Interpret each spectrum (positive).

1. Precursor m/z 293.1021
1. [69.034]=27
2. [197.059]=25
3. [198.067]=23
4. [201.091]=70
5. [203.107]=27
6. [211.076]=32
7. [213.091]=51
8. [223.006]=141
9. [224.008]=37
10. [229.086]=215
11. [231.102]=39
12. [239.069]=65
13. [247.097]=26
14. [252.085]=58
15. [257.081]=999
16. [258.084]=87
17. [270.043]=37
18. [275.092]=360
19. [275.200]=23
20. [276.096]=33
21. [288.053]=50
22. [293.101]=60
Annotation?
Tentative: Altenuene (C15H16O6, [M+H]+), OC1CC2(C)OC(=O)c3c(O)cc(OC)cc3C2=CC1O, or a close isomer. Compound class: Benzopyrans. RT 120 s.

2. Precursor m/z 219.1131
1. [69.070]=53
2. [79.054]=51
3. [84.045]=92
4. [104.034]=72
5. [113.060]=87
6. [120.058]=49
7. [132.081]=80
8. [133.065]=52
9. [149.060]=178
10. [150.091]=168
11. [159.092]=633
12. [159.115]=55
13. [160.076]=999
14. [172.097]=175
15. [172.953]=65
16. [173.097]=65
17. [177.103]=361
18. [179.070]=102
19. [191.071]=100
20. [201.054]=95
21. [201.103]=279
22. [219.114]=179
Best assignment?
Assigned ions: 201.103 C12H13N2O+, 177.103 C10H13N2O+, 160.076 C10H10NO+, 159.092 C10H11N2+, 150.091 C9H12NO+, 149.060 C9H9O2+. Ion C12H15N2O2+, likely [M+H]+ of C12H14N2O2; structure open. Class: Indoles and derivatives. RT 120 s.

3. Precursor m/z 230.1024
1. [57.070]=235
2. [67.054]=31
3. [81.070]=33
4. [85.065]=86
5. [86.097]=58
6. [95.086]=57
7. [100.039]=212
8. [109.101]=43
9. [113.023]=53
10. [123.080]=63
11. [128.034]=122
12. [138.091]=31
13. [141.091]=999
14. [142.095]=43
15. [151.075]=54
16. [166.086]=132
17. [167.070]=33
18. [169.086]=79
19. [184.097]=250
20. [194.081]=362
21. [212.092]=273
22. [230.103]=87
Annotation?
Ion C10H16NO5+, likely [M+H]+ of C10H15NO5; structure open. RT 120 s.

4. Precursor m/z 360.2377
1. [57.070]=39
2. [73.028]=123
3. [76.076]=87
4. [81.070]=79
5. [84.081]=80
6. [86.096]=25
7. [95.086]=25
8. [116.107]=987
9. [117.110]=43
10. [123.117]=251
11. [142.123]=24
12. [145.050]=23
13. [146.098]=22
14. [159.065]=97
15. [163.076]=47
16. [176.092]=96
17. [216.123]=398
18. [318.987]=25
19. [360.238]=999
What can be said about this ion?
Fragments: 216.123 C10H18NO4+, 176.092 C7H14NO4+, 159.065 C7H11O4+, 123.117 C9H15+, 116.107 C6H14NO+, 73.028 C3H5O2+. Ion C18H34NO6+, likely [M+H]+ of C18H33NO6; structure open. RT 121 s.

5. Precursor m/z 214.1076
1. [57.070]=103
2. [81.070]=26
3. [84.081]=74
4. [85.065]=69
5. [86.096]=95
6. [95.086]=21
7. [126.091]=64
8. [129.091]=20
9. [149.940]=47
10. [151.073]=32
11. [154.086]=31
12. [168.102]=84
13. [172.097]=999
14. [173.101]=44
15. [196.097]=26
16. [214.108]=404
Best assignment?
Fragments: 172.097 C8H14NO3+, 168.102 C9H14NO2+, 86.096 C5H12N+, 85.065 C5H9O+, 84.081 C5H10N+, 57.070 C4H9+. Composition C10H16NO4+; not identified further. RT 121 s.

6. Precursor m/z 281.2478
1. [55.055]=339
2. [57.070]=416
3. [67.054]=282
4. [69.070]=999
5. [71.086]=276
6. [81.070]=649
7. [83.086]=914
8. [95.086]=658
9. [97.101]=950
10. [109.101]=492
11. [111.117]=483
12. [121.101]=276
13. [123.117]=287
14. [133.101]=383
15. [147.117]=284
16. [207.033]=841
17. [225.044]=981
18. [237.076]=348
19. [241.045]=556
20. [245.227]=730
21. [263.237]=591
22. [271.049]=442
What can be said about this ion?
Assigned ions: 245.227 C18H29+, 97.101 C7H13+, 83.086 C6H11+, 69.070 C5H9+. Composition C18H33O2+; not identified further. Class: Fatty Acyls. RT 123 s.

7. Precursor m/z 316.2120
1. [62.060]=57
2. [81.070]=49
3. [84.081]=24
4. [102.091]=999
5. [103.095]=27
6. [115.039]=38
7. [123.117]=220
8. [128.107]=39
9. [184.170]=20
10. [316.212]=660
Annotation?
Fragment formulas: 123.117 C9H15+, 102.091 C5H12NO+, 81.070 C6H9+, 62.060 C2H8NO+. Ion C16H30NO5+, likely [M+H]+ of C16H29NO5; structure open. Class: Fatty Acyls. RT 125 s.
Ranked candidates for C16H29NO5 [M+H]+: COC(=O)CCC(=O)OCCN1C(C)(C)CC(O)CC1(C)C: 0.11; CC1(C)CC(OC(=O)CCCC(=O)O)CC(C)(C)N1CCO (in silico): 0.03; COC(=O)CCC(=O)OC1CC(C)(C)N(CCO)C(C)(C)C1 (in silico): 0.03; not listed: 0.83

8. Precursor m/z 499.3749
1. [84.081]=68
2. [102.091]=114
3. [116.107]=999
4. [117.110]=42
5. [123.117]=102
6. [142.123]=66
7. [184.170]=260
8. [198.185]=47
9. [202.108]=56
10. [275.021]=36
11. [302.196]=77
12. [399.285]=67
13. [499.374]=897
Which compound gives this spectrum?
Fragment formulas: 184.170 C11H22NO+, 116.107 C6H14NO+, 102.091 C5H12NO+. Ion C27H51N2O6+, likely [M+H]+ of C27H50N2O6; structure open. RT 127 s.

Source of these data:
Organism: Alternaria
Mass spectrometer: Q Exactive
Method: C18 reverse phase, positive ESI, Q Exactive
Time: 3 weeks
Material: fungal culture extract
Extract: ethyl acetate
Dataset: Chemical and Genetic Fungal Diversity
